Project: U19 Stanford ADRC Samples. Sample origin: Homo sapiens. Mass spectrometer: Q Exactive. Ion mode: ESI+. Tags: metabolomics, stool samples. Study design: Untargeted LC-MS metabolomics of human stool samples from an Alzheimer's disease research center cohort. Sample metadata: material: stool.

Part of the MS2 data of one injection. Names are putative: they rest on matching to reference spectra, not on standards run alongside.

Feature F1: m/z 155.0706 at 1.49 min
67.055 100 C5H7+ (loss of C3H4O3)
81.070 11 C6H9+ (loss of C2H2O3)
95.049 96 C6H7O+ (loss of C2H4O2)
95.086 21
97.065 28 C6H9O+ (loss of C2H2O2)
99.044 14 C5H7O2+ (loss of C3H4O)
109.065 17 C7H9O+ (loss of CH2O2)
111.081 12 C7H11O+ (loss of CO2)
113.964 21
126.091 15
Assignment: Composition C8H11O3+; not identified further.

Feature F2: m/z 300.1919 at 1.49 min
70.065 18 C4H8N+
72.081 5 C4H10N+
86.097 48 C5H12N+
89.060 8
116.071 100 C5H10NO2+
117.074 5
157.134 44 C8H17N2O+
158.137 4
185.129 10 C9H17N2O2+
199.181 7 C11H23N2O+
Assignment: Ion C14H26N3O4+, likely [M+H]+ of C14H25N3O4; structure open. Class: Carboxylic acids and derivatives.
Possible structures for C14H25N3O4 [M+H]+ (probability): 50% Ala-Ile-Pro, CCC(C)C(NC(=O)C(C)N)C(=O)N1CCCC1C(=O)O; 4% Ala-Leu-Pro, CC(C)CC(NC(=O)C(C)N)C(=O)N1CCCC1C(=O)O; 3% Leu-Ala-Pro, CC(C)CC(N)C(=O)NC(C)C(=O)N1CCCC1C(=O)O; 43% not listed

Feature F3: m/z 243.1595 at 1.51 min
69.070 15 C5H9+
86.097 25
95.049 100 C6H7O+
99.044 15 C5H7O2+
109.065 28 C7H9O+
123.081 19 C8H11O+
125.096 18 C8H13O+
149.096 40 C10H13O+ (loss of C3H10O3)
153.091 39 C9H13O2+ (loss of C4H10O2)
207.139 28 C13H19O2+ (loss of 2 H2O)
Assignment: Formula only (level 4): C13H22O4, [M+H]+.

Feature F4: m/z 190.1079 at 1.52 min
81.070 12 C6H9+
109.065 16 C7H9O+ (loss of CH7NO3)
111.044 9 C6H7O2+ (loss of C2H9NO2)
127.076 13 C7H11O2+ (loss of CH5NO2)
137.060 100 C8H9O2+ (loss of 2 H2O + NH3)
138.063 8
155.070 47 C8H11O3+ (loss of H2O + NH3)
156.074 6
173.081 91 C8H13O4+ (loss of NH3)
174.084 7
Assignment: Composition C8H16NO4+; not identified further.

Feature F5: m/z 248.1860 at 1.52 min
85.065 72 C5H9O+
102.055 23
107.086 14 C8H11+
109.065 14 C7H9O+
120.081 54
121.076 12
149.096 20 C10H13O+ (loss of C2H13NO3)
167.107 100 C10H15O2+ (loss of C2H11NO2)
185.118 33 C10H17O3+ (loss of C2H9NO)
195.102 15
Assignment: Composition C12H26NO4+; not identified further.

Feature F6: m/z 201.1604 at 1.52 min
71.049 7 C4H7O+
72.081 17 C4H10N+
113.108 5 C6H13N2+ (loss of C4H8O2)
114.092 86 C6H12NO+ (loss of C4H9NO)
115.095 6
131.118 100 C6H15N2O+ (loss of C4H6O)
132.122 8
142.123 23 C8H16NO+ (loss of C2H5NO)
159.149 9 C8H19N2O+ (loss of C2H2O)
201.160 21 precursor
Assignment: Ion C10H21N2O2+, likely [M+H]+ of C10H20N2O2; structure open.

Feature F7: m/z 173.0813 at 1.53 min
81.070 40 C6H9+ (loss of C2H4O4)
85.065 8 C5H9O+ (loss of C3H4O3)
90.055 11
109.065 64 C7H9O+ (loss of CH2O2 + H2O)
111.044 27 C6H7O2+ (loss of C2H6O2)
127.076 24 C7H11O2+ (loss of CH2O2)
137.060 100 C8H9O2+ (loss of 2 H2O)
138.063 9
155.070 19 C8H11O3+ (loss of H2O)
173.081 10 precursor
Assignment: Composition C8H13O4+; not identified further.

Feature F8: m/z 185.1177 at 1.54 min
81.070 22 C6H9+
84.960 21
85.065 100 C5H9O+
107.086 53 C8H11+ (loss of C2H6O3)
109.065 70 C7H9O+ (loss of C3H8O2)
121.101 23 C9H13+ (loss of CH2O2 + H2O)
125.096 31 C8H13O+ (loss of C2H4O2)
131.086 23 C10H11+ (loss of 3 H2O)
149.096 28 C10H13O+ (loss of 2 H2O)
167.107 67 C10H15O2+ (loss of H2O)
Assignment: Composition C10H17O3+; not identified further.

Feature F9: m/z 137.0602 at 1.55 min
67.055 10 C5H7+ (loss of C3H2O2)
79.054 15 C6H7+ (loss of C2H2O2)
81.070 67 C6H9+ (loss of C2O2)
91.054 32 C7H7+ (loss of CH2O2)
93.070 13 C7H9+ (loss of CO2)
109.065 100 C7H9O+ (loss of CO)
110.060 10
119.050 13 C8H7O+ (loss of H2O)
121.040 10
137.060 31 precursor
Assignment: Composition C8H9O2+; not identified further.

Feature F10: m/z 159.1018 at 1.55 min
55.935 14
81.070 47 C6H9+ (loss of C2H6O3)
85.029 13 C4H5O2+ (loss of C4H10O)
95.086 41 C7H11+ (loss of CH2O2 + H2O)
97.065 52 C6H9O+ (loss of C2H6O2)
113.964 70
123.081 52 C8H11O+ (loss of 2 H2O)
128.951 18
131.975 19
141.091 100 C8H13O2+ (loss of H2O)
Assignment: Ion C8H15O3+, likely [M+H]+ of C8H14O3; structure open.

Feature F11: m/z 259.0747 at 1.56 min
99.044 4 C5H7O2+
114.037 4
142.032 100 C6H8NOS+
143.036 5
170.027 13 C7H8NO2S+ (loss of C3H7NO2)
214.053 4
225.149 5
241.064 23 C10H13N2O3S+ (loss of H2O)
242.067 4
259.075 6 precursor
Assignment: Ion C10H15N2O4S+, likely [M+H]+ of C10H14N2O4S; structure open. Class: Carboxylic acids and derivatives.

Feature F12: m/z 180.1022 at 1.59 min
85.029 9 C4H5O2+ (loss of C6H9N)
106.065 15 C7H8N+ (loss of C3H6O2)
108.045 77 C6H6NO+ (loss of C4H8O)
111.969 22
112.967 10
120.081 100 C8H10N+ phenylalanine immonium
121.065 14 C8H9O+ (loss of C2H5NO)
134.060 31 C8H8NO+ (loss of C2H6O)
152.071 38 C8H10NO2+ (loss of C2H4)
180.102 14 precursor
Assignment: Best structure, with high confidence: Methyl l-phenylalaninate, COC(=O)C(N)Cc1ccccc1 (C10H13NO2, [M+H]+). Class: Carboxylic acids and derivatives.
Possible structures for C10H13NO2 [M+H]+ (probability): 90% Methyl l-phenylalaninate, COC(=O)C(N)Cc1ccccc1; 10% not listed

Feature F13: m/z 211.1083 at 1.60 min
72.081 95 C4H10N+
105.034 19 C7H5O+
122.097 100 C8H12N+ (loss of C2H3NO3)
139.123 29 C8H15N2+ (loss of C2O3)
149.060 37 C9H9O2+ (loss of CH6N2O)
150.092 38 C9H12NO+ (loss of CH3NO2)
152.034 38 C7H6NO3+ (loss of C3H9N)
167.118 31 C9H15N2O+ (loss of CO2)
194.081 29 C10H12NO3+ (loss of NH3)
211.108 55 precursor
Assignment: Ion C10H15N2O3+, likely [M+H]+ of C10H14N2O3; structure open.
Possible structures for C10H14N2O3 [M+H]+ (probability): 12% NCCCCn1c(C=O)ccc1C(=O)O (in silico); 88% not listed

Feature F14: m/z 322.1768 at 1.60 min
72.081 61 C4H10N+
120.081 100 C8H10N+
131.082 13 C5H11N2O2+
159.028 24 C4H5N3O4+•
159.077 10 C6H11N2O3+
160.031 8
166.087 13 C9H12NO2+
219.149 40 C13H19N2O+
223.108 22 C11H15N2O3+ (loss of C5H9NO)
247.144 8 C14H19N2O2+ (loss of C2H5NO2)
Assignment: Ion C16H24N3O4+, likely [M+H]+ of C16H23N3O4; structure open. Class: Polypeptides.
Possible structures for C16H23N3O4 [M+H]+ (probability): 24% Val-Phe-Gly, CC(C)C(N)C(=O)NC(Cc1ccccc1)C(=O)NCC(=O)O; 76% not listed

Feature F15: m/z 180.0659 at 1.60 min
85.029 13 C4H5O2+ (loss of C5H5NO)
106.065 17 C7H8N+ (loss of C2H2O3)
108.045 97 C6H6NO+ (loss of C3H4O2)
111.969 28
112.967 12
120.081 100
121.065 21 C8H9O+ (loss of CHNO2)
129.979 10
134.060 42 C8H8NO+ (loss of CH2O2)
152.071 42 C8H10NO2+ (loss of CO)
Assignment: Composition C9H10NO3+; not identified further.
Possible structures (probability): 12% 2-[2-formyl-5-(hydroxymethyl)pyrrol-1-yl]propanoic acid, CC(C(=O)O)n1c(C=O)ccc1CO as [M+H-H2O]+ (in silico); 8% CC1C(=O)OCc2ccc(C=O)n21 as [M+H]+; 80% not listed

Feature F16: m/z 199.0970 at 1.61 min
74.097 13
93.070 16 C7H9+
121.065 18 C8H9O+ (loss of C2H6O3)
128.951 37
131.975 13
135.946 16
154.087 13
158.962 17
181.086 100 C10H13O3+ (loss of H2O)
199.097 16 precursor
Assignment: Ion C10H15O4+, likely [M+H]+ of C10H14O4; structure open.

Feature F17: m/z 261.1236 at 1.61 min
70.066 90 C4H8N+
86.097 14
107.049 41 C7H7O+
109.065 13
136.076 62 C8H10NO+
146.060 11
155.082 22 C7H11N2O2+
233.128 11 C13H17N2O2+ (loss of CO)
244.083 13
261.123 100 precursor
Assignment: [M+H]+ of C14H16N2O3. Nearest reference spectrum cyclo(tyrosyl-prolyl), O=C1C(Cc2ccc(O)cc2)N=C(O)C2CCCN12; the fit is partial, so an isomer is as likely. Compound class: Organic acids and derivatives / Carboxylic acids and derivatives.

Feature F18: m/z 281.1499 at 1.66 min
69.070 12 C5H9+
87.044 6 C4H7O2+
88.040 11 C3H6NO2+
90.055 17 C3H8NO2+
96.016 5
96.044 49 C5H6NO+
140.108 5 C8H14NO+
147.092 9 C9H11N2+
235.145 5 C13H19N2O2+ (loss of CH2O2)
281.150 100 precursor
Assignment: Tentative composition C14H21N2O4+.

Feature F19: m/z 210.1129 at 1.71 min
69.070 3 C5H9+
73.029 3 C3H5O2+
96.045 31 C5H6NO+
105.034 4 C7H5O+
122.097 3 C8H12N+ (loss of C3H4O3)
137.060 3 C8H9O2+ (loss of C3H7NO)
149.060 9 C9H9O2+ (loss of C2H7NO)
151.076 3 C9H11O2+ (loss of C2H5NO)
165.055 6 C9H9O3+ (loss of C2H7N)
210.113 100 precursor
Assignment: Composition C11H16NO3+; not identified further.

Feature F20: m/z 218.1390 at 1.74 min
99.044 26 C5H7O2+
123.081 6 C8H11O+ (loss of C2H9NO3)
125.060 3
127.076 6 C7H11O2+ (loss of C3H9NO2)
137.096 6 C9H13O+ (loss of CH7NO3)
141.091 4
155.107 12 C9H15O2+ (loss of CH5NO2)
165.091 23 C10H13O2+ (loss of 2 H2O + NH3)
183.102 100 C10H15O3+ (loss of H2O + NH3)
184.105 12
Assignment: Ion C10H20NO4+, likely [M+NH4]+ of C10H16O4; structure open.
Possible structures for C10H16O4 [M+NH4]+ (probability): 18% 6,9-dioxo-decanoic acid, CC(=O)CCC(=O)CCCCC(=O)O; 82% not listed

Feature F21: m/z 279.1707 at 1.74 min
87.044 4 C4H7O2+
110.060 4 C6H8NO+
126.055 5 C6H8NO2+
138.055 8 C7H8NO2+
149.024 6 C8H5O3+
149.074 5
166.087 21 C9H12NO2+
194.118 5 C11H16NO2+ (loss of C4H7NO)
233.165 9 C14H21N2O+ (loss of CH2O2)
279.171 100 precursor
Assignment: Composition C15H23N2O3+; not identified further. Class: Carboxylic acids and derivatives.

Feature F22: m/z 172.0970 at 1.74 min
81.070 11 C6H9+ (loss of C2H5NO3)
100.112 18 C6H14N+ (loss of C2O3)
111.081 11 C7H11O+ (loss of CH3NO2)
126.092 100 C7H12NO+ (loss of CH2O2)
127.076 14 C7H11O2+ (loss of CH3NO)
130.967 17
137.060 13 C8H9O2+ (loss of H2O + NH3)
148.977 19
154.087 11 C8H12NO2+ (loss of H2O)
172.097 23 precursor
Assignment: Composition C8H14NO3+; not identified further.

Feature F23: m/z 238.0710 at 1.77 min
87.044 5 C4H7O2+
89.060 8
146.060 51 C9H8NO+ (loss of C2H4O4)
147.064 5
151.039 5 C8H7O3+ (loss of C3H5NO2)
164.071 24 C9H10NO2+ (loss of C2H2O3)
174.055 17 C10H8NO2+ (loss of CH2O2 + H2O)
192.066 100 C10H10NO3+ (loss of CH2O2)
193.070 12
238.071 17 precursor
Assignment: Ion C11H12NO5+, likely [M+H]+ of C11H11NO5; structure open.

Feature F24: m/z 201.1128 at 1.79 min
95.086 15 C7H11+
99.044 100 C5H7O2+
123.081 22 C8H11O+ (loss of C2H6O3)
125.060 12 C7H9O2+ (loss of C3H8O2)
127.076 21 C7H11O2+ (loss of C3H6O2)
137.097 15 C9H13O+ (loss of CH2O2 + H2O)
141.091 17 C8H13O2+ (loss of C2H4O2)
155.107 28 C9H15O2+ (loss of CH2O2)
165.091 33 C10H13O2+ (loss of 2 H2O)
183.102 65 C10H15O3+ (loss of H2O)
Assignment: Composition C10H17O4+; not identified further.

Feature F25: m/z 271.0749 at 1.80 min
72.081 7 C4H10N+
86.097 7 C5H12N+
126.037 27 C6H8NS+
138.038 9 C7H8NS+
183.059 15 C8H11N2OS+ (loss of C3H4O3)
192.139 7
225.069 36 C10H13N2O2S+ (loss of CH2O2)
243.080 100 C10H15N2O3S+ (loss of CO)
244.083 17
255.117 11
Assignment: Tentative composition C11H15N2O4S+.

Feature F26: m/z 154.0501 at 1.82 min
81.070 3
95.049 4
95.086 3
97.065 3
99.044 5 C5H7O2+ (loss of C2HNO)
112.039 28 C5H6NO2+ (loss of C2H2O)
113.964 5
140.035 100 C6H6NO3+ (loss of CH2)
141.038 6
154.050 12 precursor
Assignment: Ion C7H8NO3+, likely [M+H]+ of C7H7NO3; structure open.

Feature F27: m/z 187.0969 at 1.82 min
79.054 11 C6H7+
81.070 17 C6H9+
95.086 26 C7H11+ (loss of C2H4O4)
105.070 11 C8H9+ (loss of CH6O4)
123.081 100 C8H11O+ (loss of CH2O2 + H2O)
124.084 10
141.091 12 C8H13O2+ (loss of CH2O2)
151.076 37 C9H11O2+ (loss of 2 H2O)
155.034 9
169.086 18 C9H13O3+ (loss of H2O)
Assignment: Composition C9H15O4+; not identified further.

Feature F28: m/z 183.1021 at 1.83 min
93.070 30 C7H9+ (loss of C3H6O3)
95.086 27 C7H11+ (loss of C3H4O3)
97.065 30 C6H9O+ (loss of C4H6O2)
99.044 100 C5H7O2+ (loss of C5H8O)
113.964 39
123.081 44 C8H11O+ (loss of C2H4O2)
125.060 73 C7H9O2+ (loss of C3H6O)
137.096 47 C9H13O+ (loss of CH2O2)
165.091 60 C10H13O2+ (loss of H2O)
183.102 54 precursor
Assignment: Composition C10H15O3+; not identified further.

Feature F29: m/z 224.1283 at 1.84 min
58.066 16 C3H8N+
79.054 15 C6H7+
93.070 31 C7H9+
121.065 24 C8H9O+
151.076 11 C9H11O2+ (loss of C3H7NO)
161.060 33 C10H9O2+ (loss of C2H9NO)
165.055 42 C9H9O3+ (loss of C3H9N)
179.071 60 C10H11O3+ (loss of C2H7N)
207.066 11
224.128 100 precursor
Assignment: Tentative composition C12H18NO3+.

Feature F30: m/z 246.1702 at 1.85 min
69.070 4 C5H9+
86.097 100 C5H12N+
87.100 11
123.081 1
125.060 1
132.102 3
137.060 2
165.091 5 C10H13O2+ (loss of C2H11NO2)
183.102 13 C10H15O3+ (loss of C2H9NO)
184.105 2
Assignment: Composition C12H24NO4+; not identified further. Class: Carboxylic acids and derivatives.

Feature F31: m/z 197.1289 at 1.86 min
68.050 3
84.081 28 C5H10N+
85.028 4
95.049 3
99.044 3
130.087 14 C6H12NO2+ (loss of C4H5N)
134.097 100 C9H12N+ (loss of CH5NO2)
135.100 9
151.039 5
197.129 21 precursor
Assignment: Ion C10H17N2O2+, likely [M+H]+ of C10H16N2O2; structure open. Class: Carboxylic acids and derivatives.
Possible structures for C10H16N2O2 [M+H]+ (probability): 26% alpha-Amino-1H-pyrrole-1-hexanoic acid, NC(CCCCn1cccc1)C(=O)O; 4% Amyclenomycin, NC1C=CC(CCC(N)C(=O)O)C=C1; 70% not listed

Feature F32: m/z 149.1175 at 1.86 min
59.050 100 C3H7O+ (loss of C4H10O2)
73.065 90 C4H9O+ (loss of C3H8O2)
82.014 10
86.993 7
100.024 27
105.003 8
105.034 9
110.009 13
123.081 8
128.020 58
Assignment: Ion C7H17O3+, likely [M+H]+ of C7H16O3; structure open. Class: Organooxygen compounds.

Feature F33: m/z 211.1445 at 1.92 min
96.068 2
105.034 3 C7H5O+
123.081 2
149.060 4
165.139 5 C10H17N2+ (loss of CH2O2)
167.070 5
193.086 2
193.134 57 C11H17N2O+ (loss of H2O)
194.137 8
211.144 100 precursor
Assignment: Composition C11H19N2O2+; not identified further.

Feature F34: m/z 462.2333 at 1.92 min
72.081 23
84.081 9
86.097 26
129.103 12
165.091 9 C10H13O2+
175.076 11 C11H11O2+
203.107 14 C13H15O2+
247.133 28 C15H19O3+
265.144 100 C15H21O4+
266.148 23
Assignment: Composition C21H36NO10+; not identified further. Class: Prenol lipids.

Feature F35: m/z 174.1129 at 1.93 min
57.070 31 C4H9+
72.045 16 C3H6NO+
85.065 27 C5H9O+ (loss of C3H7NO2)
86.097 45 C5H12N+ (loss of C3H4O3)
90.055 100 C3H8NO2+ (loss of C5H8O)
111.081 14 C7H11O+ (loss of CH5NO2)
128.107 12 C7H14NO+ (loss of CH2O2)
139.076 24 C8H11O2+ (loss of H2O + NH3)
156.102 80 C8H14NO2+ (loss of H2O)
174.113 17 precursor
Assignment: Composition C8H16NO3+; not identified further. Class: Carboxylic acids and derivatives.

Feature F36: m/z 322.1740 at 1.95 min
72.081 10 C4H10N+
84.081 13 C5H10N+
86.097 16 C5H12N+
91.891 9
99.044 9 C5H7O2+
138.053 33 C5H9NNaO2+
225.121 55 C9H18N2NaO3+ (loss of C5H7NO)
260.103 15
278.114 19
322.174 100 precursor
Assignment: Ion C14H25N3NaO4+, likely [M+Na]+ of C14H25N3O4; structure open.

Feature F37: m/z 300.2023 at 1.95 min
89.060 100 C4H9O2+ from *CCOCCO
90.063 5
116.071 8
133.086 52 C6H13O3+ from *CCOCCOCCO
134.090 4
157.134 3
177.112 14
195.123 3
283.175 40 C12H27O7+ (loss of NH3)
284.179 6
Assignment: Best structure, with high confidence: Hexaethylene glycol, OCCOCCOCCOCCOCCOCCO (C12H26O7, [M+NH4]+). Class: Organooxygen compounds.
Possible structures for C12H26O7 [M+NH4]+ (probability): 93% Hexaethylene glycol, OCCOCCOCCOCCOCCOCCO; 7% not listed

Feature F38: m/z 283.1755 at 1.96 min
85.028 3
87.044 3 C4H7O2+
89.060 100 C4H9O2+ from *CCOCCO
90.063 4
133.086 43 C6H13O3+ from *CCOCCOCCO
134.089 3
177.112 8 C8H17O4+ from *CCOCCOCCOCCO
239.149 3 C10H23O6+ (loss of C2H4O)
267.069 4
283.176 7 precursor
Assignment: Putatively Hexaethylene glycol (C12H26O7, [M+H]+): OCCOCCOCCOCCOCCOCCO. Compound class: Organic oxygen compounds / Organooxygen compounds. May be an in-source fragment of F37.
